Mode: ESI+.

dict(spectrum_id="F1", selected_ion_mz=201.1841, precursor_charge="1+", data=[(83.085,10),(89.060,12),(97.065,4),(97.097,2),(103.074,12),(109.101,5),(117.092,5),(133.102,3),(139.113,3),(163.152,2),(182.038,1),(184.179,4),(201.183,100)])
Composition C12H25O2+; not identified further. Class: Fatty Acyls. It comes off at 6.3 min.
Peaks:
  83.085: C6H11+
  97.065: C6H9O+
  103.074: C5H11O2+ (C7H14 lost)
  109.101: C8H13+ (C4H12O2 lost)
  117.092: C6H13O2+ (C6H12 lost)
  139.113: C9H15O+ (C3H10O lost)
  201.183: precursor

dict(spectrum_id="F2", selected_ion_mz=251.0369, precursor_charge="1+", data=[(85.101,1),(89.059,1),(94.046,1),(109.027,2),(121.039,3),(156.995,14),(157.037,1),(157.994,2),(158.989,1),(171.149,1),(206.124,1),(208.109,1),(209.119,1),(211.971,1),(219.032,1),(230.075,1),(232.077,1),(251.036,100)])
Composition C12H11O4S+; not identified further. This ion alone may not settle the call. It comes off at 3.2 min.
Peaks:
  109.027: C6H5O2+
  156.995: C6H5O3S+ (C6H6O lost)
  251.036: precursor

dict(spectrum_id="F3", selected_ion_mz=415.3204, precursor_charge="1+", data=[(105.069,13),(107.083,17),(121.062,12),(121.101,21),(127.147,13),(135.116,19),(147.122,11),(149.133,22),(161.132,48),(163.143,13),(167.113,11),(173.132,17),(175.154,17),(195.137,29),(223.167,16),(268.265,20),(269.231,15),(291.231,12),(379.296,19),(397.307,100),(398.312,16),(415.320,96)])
Composition C27H43O3+; not identified further. It comes off at 6.4 min.
Peaks:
  105.069: C8H9+
  121.101: C9H13+
  127.147: C9H19+
  135.116: C10H15+
  149.133: C11H17+
  161.132: C12H17+
  173.132: C13H17+
  195.137: C12H19O2+
  223.167: C14H23O2+
  291.231: C19H31O2+
  379.296: C27H39O+ (2 H2O lost)
  397.307: C27H41O2+ (H2O lost)
  415.320: precursor

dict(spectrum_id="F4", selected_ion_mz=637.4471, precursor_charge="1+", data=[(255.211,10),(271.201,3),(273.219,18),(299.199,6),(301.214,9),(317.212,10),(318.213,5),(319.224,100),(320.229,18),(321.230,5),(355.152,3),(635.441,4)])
Composition C40H61O6+; not identified further. It comes off at 5.8 min.
Peaks:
  255.211: C19H27+
  273.219: C19H29O+
  299.199: C20H27O2+
  301.214: C20H29O2+
  317.212: C20H29O3+
  319.224: C20H31O3+

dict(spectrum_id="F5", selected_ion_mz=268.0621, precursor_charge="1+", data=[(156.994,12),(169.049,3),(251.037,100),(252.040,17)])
Composition C12H14NO4S+; not identified further. It comes off at 3.2 min.
Peaks:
  156.994: C6H5O3S+
  251.037: C12H11O4S+ (NH3 lost)
Structure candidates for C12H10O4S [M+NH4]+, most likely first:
  0.21 Bisphenol S, O=S(=O)(c1ccc(O)cc1)c1ccc(O)cc1
  0.79 not listed

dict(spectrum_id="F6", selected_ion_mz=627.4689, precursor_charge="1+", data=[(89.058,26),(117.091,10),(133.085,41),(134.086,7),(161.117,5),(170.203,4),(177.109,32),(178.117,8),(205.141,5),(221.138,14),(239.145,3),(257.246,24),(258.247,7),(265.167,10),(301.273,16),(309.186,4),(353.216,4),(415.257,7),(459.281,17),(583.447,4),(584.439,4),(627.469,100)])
Ion C32H67O11+, likely [M+H]+ of C32H66O11; structure open. Class: Organooxygen compounds. It comes off at 6.6 min.
Peaks:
  89.058: C4H9O2+
  117.091: C6H13O2+
  133.085: C6H13O3+
  161.117: C8H17O3+
  205.141: C10H21O4+
  221.138: C10H21O5+
  239.145: C17H19O+
  257.246: C16H33O2+
  265.167: C12H25O6+
  301.273: C18H37O3+
  309.186: C21H25O2+
  353.216: C16H33O8+
  415.257: C18H39O10+
  459.281: C20H43O11+
  583.447: C30H63O10+ (C2H4O lost)
  627.469: precursor
Structure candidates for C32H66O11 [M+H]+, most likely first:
  0.46 CCCCCCCCCCCCOCCOCCOCCOCCOCCOCCOCCOCCOCCOCCO
  0.54 not listed

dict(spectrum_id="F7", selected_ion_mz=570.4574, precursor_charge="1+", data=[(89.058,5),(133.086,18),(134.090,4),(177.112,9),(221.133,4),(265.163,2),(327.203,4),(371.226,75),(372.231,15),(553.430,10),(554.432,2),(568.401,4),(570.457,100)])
Ion C29H64NO9+, likely [M+NH4]+ of C29H60O9; structure open. It comes off at 6.9 min.
Peaks:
  89.058: C4H9O2+
  133.086: C6H13O3+
  177.112: C8H17O4+
  221.133: C17H17+
  327.203: C14H31O8+
  371.226: C16H35O9+
  553.430: C29H61O9+ (NH3 lost)
  570.457: precursor
Structure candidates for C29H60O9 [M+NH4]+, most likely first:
  0.23 CCCCCCCCCCCC(C)OCCOCCOCCOCCOCCOCCOCCOCCO
  0.06 CCCCCCCCCCCCCOCCOCCOCCOCCOCCOCCOCCOCCO
  0.03 CCCCCCC(CCCCCC)OCCOCCOCCOCCOCCOCCOCCOCCO (in silico)
  0.68 not listed

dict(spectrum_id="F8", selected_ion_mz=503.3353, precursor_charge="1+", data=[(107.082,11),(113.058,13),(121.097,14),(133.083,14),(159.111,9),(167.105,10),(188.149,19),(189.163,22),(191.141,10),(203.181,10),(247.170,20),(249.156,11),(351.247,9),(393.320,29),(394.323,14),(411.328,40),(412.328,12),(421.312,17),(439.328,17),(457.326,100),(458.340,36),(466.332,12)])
Composition C30H47O6+; not identified further. It comes off at 5.5 min.
Peaks:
  113.058: C6H9O2+
  167.105: C10H15O2+
  189.163: C14H21+
  191.141: C13H19O+
  203.181: C15H23+
  247.170: C16H23O2+
  411.328: C28H43O2+ (C2H4O4 lost)
  421.312: C29H41O2+ (CH6O4 lost)
  457.326: C29H45O4+ (CH2O2 lost)
Structure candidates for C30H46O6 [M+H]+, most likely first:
  0.10 Medicagenic acid, CC1(C)CCC2(C(=O)O)CCC3(C)C(=CCC4C5(C)CC(O)C(O)C(C)(C(=O)O)C5CCC43C)C2C1
  0.05 CC1CCC2(C(=O)O)CCC3(C(=O)O)C(=CCC4C5(C)CC(O)C(O)C(C)(C)C5CCC43C)C2C1C
  0.85 not listed

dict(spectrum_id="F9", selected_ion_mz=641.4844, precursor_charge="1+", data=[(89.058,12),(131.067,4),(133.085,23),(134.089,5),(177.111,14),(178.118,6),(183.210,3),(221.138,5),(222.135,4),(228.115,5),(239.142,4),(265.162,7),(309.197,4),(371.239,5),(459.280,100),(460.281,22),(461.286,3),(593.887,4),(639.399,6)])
Ion C33H69O11+, likely [M+H]+ of C33H68O11; structure open. Class: Organooxygen compounds. It comes off at 6.9 min.
Peaks:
  89.058: C4H9O2+
  133.085: C6H13O3+
  177.111: C8H17O4+
  221.138: C10H21O5+
  265.162: C12H25O6+
  459.280: C20H43O11+
Structure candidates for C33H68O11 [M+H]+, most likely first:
  0.24 CCCCCCCCCCCC(C)OCCOCCOCCOCCOCCOCCOCCOCCOCCOCCO
  0.04 C13-Alcohol-10-ethoxylate, CCCCCCCCCCCCCOCCOCCOCCOCCOCCOCCOCCOCCOCCOCCO
  0.72 not listed

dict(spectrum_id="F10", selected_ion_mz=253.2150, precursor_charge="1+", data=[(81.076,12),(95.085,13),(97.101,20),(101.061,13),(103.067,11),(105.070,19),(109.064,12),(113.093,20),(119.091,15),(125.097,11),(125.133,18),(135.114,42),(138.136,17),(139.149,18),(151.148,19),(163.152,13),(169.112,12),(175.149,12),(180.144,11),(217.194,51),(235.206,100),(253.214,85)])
Composition C16H29O2+; not identified further. It comes off at 5.8 min.
Peaks:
  95.085: C7H11+
  97.101: C7H13+
  101.061: C5H9O2+
  105.070: C8H9+
  109.064: C7H9O+
  125.097: C8H13O+
  125.133: C9H17+
  139.149: C10H19+
  151.148: C11H19+
  175.149: C13H19+ (C3H10O2 lost)
  217.194: C16H25+ (2 H2O lost)
  235.206: C16H27O+ (H2O lost)
  253.214: precursor

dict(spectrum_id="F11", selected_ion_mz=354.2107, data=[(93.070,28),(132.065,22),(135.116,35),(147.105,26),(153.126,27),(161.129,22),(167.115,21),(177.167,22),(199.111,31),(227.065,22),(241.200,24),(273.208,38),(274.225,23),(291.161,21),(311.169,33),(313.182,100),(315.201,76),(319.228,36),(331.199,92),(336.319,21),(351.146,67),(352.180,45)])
No annotation. It comes off at 5.7 min.

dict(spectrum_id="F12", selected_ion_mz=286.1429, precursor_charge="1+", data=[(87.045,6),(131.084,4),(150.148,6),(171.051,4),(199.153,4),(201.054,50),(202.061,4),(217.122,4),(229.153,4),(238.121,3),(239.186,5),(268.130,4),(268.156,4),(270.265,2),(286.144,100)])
Composition C17H20NO3+; not identified further. It comes off at 5.0 min.
Peaks:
  87.045: C4H7O2+
  131.084: C10H11+
  201.054: C12H9O3+ (C5H11N lost)
  217.122: C14H17O2+ (C3H3NO lost)
  238.121: C16H16NO+ (CH4O2 lost)
  268.130: C17H18NO2+ (H2O lost)
  286.144: precursor

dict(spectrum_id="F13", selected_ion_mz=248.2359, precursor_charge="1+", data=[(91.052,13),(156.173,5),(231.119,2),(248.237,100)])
Composition C17H30N+; not identified further. It comes off at 4.4 min.
Peaks:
  91.052: C7H7+
  156.173: C10H22N+ (C7H8 lost)
  248.237: precursor

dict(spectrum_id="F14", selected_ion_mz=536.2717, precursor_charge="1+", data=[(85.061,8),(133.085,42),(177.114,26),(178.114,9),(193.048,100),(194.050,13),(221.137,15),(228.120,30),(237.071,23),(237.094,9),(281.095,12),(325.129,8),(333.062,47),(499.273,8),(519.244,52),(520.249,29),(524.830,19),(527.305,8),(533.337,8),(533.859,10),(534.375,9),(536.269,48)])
Composition C24H42NO12+; not identified further. Class: Benzene and substituted derivatives. It comes off at 3.5 min.
Peaks:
  133.085: C6H13O3+
  177.114: C8H17O4+
  193.048: C10H9O4+
  221.137: C10H21O5+
  228.120: C11H18NO4+
  237.094: C9H17O7+
  281.095: C21H13O+
  519.244: C24H39O12+ (NH3 lost)
  536.269: precursor

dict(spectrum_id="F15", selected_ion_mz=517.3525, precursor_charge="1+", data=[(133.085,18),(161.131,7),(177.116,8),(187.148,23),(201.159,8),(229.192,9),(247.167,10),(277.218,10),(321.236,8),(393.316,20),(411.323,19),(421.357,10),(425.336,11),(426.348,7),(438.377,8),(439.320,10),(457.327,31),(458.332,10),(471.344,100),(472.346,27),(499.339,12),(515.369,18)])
Composition C31H49O6+; not identified further. It comes off at 6.1 min.
Peaks:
  161.131: C12H17+
  187.148: C14H19+
  247.167: C16H23O2+
  277.218: C18H29O2+
  411.323: C28H43O2+
  439.320: C29H43O3+ (C2H6O3 lost)
  457.327: C29H45O4+ (C2H4O2 lost)
  471.344: C30H47O4+ (CH2O2 lost)
  499.339: C31H47O5+ (H2O lost)

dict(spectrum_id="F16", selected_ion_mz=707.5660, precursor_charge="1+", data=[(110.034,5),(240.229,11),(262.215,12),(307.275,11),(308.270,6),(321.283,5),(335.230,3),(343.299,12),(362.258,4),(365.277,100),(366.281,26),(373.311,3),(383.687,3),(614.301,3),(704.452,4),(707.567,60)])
Composition C38H76N4NaO6+; not identified further. It comes off at 4.6 min.
Peaks:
  321.283: C15H37N4O3+
  707.567: precursor

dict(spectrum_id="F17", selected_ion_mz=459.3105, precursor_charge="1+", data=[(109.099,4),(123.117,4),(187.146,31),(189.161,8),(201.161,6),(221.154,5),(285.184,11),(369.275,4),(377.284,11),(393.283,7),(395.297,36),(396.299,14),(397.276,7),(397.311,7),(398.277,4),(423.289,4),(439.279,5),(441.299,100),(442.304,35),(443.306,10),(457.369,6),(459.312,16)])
Composition C28H43O5+; not identified further. It comes off at 5.5 min.
Peaks:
  123.117: C9H15+
  187.146: C14H19+
  221.154: C14H21O2+
  285.184: C19H25O2+
  369.275: C25H37O2+ (C3H6O3 lost)
  377.284: C27H37O+ (CH6O4 lost)
  393.283: C27H37O2+ (CH6O3 lost)
  395.297: C27H39O2+ (CH2O2 + H2O lost)
  397.276: C26H37O3+ (C2H6O2 lost)
  397.311: C27H41O2+ (CH2O3 lost)
  441.299: C28H41O4+ (H2O lost)
  459.312: precursor

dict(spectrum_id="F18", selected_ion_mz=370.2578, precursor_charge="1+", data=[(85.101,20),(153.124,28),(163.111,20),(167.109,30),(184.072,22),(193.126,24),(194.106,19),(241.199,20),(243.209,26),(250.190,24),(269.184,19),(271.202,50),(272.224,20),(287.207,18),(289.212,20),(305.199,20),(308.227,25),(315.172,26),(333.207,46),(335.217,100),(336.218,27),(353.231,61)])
Composition C20H36NO5+; not identified further. It comes off at 4.5 min.
Peaks:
  85.101: C6H13+
  163.111: C11H15O+
  243.209: C18H27+
  271.202: C19H27O+ (CH9NO4 lost)
  272.224: C15H30NO3+ (C5H6O2 lost)
  335.217: C20H31O4+ (H2O + NH3 lost)
  353.231: C20H33O5+ (NH3 lost)

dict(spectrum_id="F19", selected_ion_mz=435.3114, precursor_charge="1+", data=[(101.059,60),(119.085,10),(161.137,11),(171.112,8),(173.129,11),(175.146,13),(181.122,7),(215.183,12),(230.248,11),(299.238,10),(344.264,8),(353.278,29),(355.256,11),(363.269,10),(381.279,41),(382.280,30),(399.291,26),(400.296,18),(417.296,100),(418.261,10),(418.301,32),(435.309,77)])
Composition C26H43O5+; not identified further. It comes off at 5.1 min.
Peaks:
  101.059: C5H9O2+
  119.085: C9H11+
  175.146: C13H19+
  181.122: C11H17O2+
  299.238: C21H31O+
  363.269: C26H35O+ (H8O4 lost)
  381.279: C26H37O2+ (3 H2O lost)
  399.291: C26H39O3+ (2 H2O lost)
  417.296: C26H41O4+ (H2O lost)
  435.309: precursor

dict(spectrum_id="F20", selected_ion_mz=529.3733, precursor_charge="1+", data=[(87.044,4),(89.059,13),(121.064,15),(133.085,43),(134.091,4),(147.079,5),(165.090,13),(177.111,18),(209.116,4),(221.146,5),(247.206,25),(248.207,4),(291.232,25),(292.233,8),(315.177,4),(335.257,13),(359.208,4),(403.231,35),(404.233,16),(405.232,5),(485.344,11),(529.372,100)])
Ion C29H53O8+, likely [M+H]+ of C29H52O8; structure open. It comes off at 6.5 min.
Peaks:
  87.044: C4H7O2+
  121.064: C8H9O+
  147.079: C10H11O+
  165.090: C10H13O2+
  209.116: C12H17O3+
  247.206: C17H27O+
  291.232: C19H31O2+
  315.177: C16H27O6+
  335.257: C21H35O3+
  359.208: C18H31O7+
  403.231: C20H35O8+
  485.344: C27H49O7+ (C2H4O lost)
  529.372: precursor
Structure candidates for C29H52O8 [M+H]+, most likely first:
  0.09 CCCCCCC(C)(C)c1ccc(OCCOCCOCCOCCOCCOCCOCCO)cc1
  0.08 CCCCCCCCCc1ccc(OCCOCCOCCOCCOCCOCCOCCO)cc1
  0.83 not listed

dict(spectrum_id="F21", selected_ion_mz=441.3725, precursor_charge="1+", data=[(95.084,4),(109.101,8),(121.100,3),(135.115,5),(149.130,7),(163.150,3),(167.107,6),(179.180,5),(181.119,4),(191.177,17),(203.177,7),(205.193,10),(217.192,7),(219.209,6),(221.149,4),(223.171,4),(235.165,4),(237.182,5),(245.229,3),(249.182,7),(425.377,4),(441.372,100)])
Composition C30H49O2+; not identified further. It comes off at 7.5 min.
Peaks:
  95.084: C7H11+
  109.101: C8H13+
  121.100: C9H13+
  135.115: C10H15+
  167.107: C10H15O2+
  179.180: C13H23+
  191.177: C14H23+
  203.177: C15H23+
  205.193: C15H25+
  217.192: C16H25+
  219.209: C16H27+
  223.171: C14H23O2+
  237.182: C15H25O2+
  245.229: C18H29+
  249.182: C16H25O2+
  441.372: precursor

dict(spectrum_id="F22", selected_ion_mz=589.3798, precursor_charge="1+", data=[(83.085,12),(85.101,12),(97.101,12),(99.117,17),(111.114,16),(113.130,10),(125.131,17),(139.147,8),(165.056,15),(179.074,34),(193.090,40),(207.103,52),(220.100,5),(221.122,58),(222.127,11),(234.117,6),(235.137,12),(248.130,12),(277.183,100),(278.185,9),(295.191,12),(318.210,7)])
Composition C28H61O8S2+; not identified further. It comes off at 4.9 min.
Peaks:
  83.085: C6H11+
  85.101: C6H13+
  97.101: C7H13+
  99.117: C7H15+
  125.131: C9H17+
  139.147: C10H19+
  179.074: C7H15O3S+
  193.090: C8H17O3S+
  221.122: C10H21O3S+
  235.137: C11H23O3S+
  277.183: C14H29O3S+

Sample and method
Organism: Homo sapiens
MS platform: maXis
Preparation in this study: Skin swab extracts analysed by LC-MS/MS on a maXis qTOF instrument.
Sample: material: skin swab extract
Title: skin swabs
MassIVE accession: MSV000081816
